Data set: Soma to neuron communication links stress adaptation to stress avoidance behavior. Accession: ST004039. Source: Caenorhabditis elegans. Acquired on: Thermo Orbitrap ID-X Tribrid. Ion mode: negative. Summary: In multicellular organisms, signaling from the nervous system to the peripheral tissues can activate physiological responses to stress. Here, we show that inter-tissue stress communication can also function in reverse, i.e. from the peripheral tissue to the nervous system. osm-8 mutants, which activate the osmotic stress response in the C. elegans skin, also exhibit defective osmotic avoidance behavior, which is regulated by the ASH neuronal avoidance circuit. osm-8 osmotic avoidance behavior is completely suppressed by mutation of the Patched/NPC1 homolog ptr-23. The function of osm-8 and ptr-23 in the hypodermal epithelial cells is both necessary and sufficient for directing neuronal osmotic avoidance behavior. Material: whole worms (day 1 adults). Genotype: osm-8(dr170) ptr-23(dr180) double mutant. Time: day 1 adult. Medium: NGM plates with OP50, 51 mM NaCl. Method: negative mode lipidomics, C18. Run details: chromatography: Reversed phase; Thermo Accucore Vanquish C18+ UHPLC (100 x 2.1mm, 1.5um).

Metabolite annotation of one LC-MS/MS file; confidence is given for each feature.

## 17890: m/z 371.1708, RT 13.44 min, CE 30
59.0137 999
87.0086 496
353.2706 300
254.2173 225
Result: The ion is C18H27O8-.
Assigned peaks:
- 87.0086 C3H3O3-
- 59.0137 C2H3O2-

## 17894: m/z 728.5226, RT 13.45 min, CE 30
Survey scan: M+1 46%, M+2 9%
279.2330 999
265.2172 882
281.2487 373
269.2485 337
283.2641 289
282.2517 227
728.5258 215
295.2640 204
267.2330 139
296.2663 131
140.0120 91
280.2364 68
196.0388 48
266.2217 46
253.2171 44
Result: Lipid: PE 35:2 (C40H76NO8P, [M-H]-).
Assigned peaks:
- 728.5258 C40H75NO8P- precursor
- 295.2640 C19H35O2-
- 283.2641 C18H35O2-
- 281.2487 C18H33O2-
- 279.2330 C18H31O2-
- 269.2485 C17H33O2-
- 267.2330 C17H31O2-
- 265.2172 C17H29O2-
- 253.2171 C16H29O2-
- 196.0388 C5H11NO5P-
- 140.0120 C2H7NO4P-

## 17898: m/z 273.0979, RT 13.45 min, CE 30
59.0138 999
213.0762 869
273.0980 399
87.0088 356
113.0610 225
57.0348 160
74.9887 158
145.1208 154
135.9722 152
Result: The ion is C12H17O7-.
Assigned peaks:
- 273.0980 C12H17O7- precursor
- 213.0762 C10H13O5- loss of C2H4O2
- 113.0610 C6H9O2- loss of C6H8O5
- 87.0088 C3H3O3- loss of C9H14O4
- 59.0138 C2H3O2-
- 57.0348 C3H5O-

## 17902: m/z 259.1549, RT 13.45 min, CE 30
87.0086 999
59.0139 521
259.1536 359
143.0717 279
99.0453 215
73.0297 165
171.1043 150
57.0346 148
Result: The ion is C13H23O5-.
Assigned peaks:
- 259.1536 C13H23O5- precursor
- 143.0717 C7H11O3- loss of C6H12O2
- 99.0453 C5H7O2- loss of C8H16O3
- 87.0086 C3H3O3- loss of C10H20O2
- 73.0297 C3H5O2- loss of C10H18O3
- 59.0139 C2H3O2-
- 57.0346 C3H5O-

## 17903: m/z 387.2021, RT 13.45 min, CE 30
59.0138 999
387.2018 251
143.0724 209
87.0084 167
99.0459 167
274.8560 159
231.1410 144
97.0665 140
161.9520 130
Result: The ion is C19H31O8-.
Assigned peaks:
- 387.2018 C19H31O8- precursor
- 99.0459 C5H7O2-
- 97.0665 C6H9O-
- 87.0084 C3H3O3-
- 59.0138 C2H3O2-
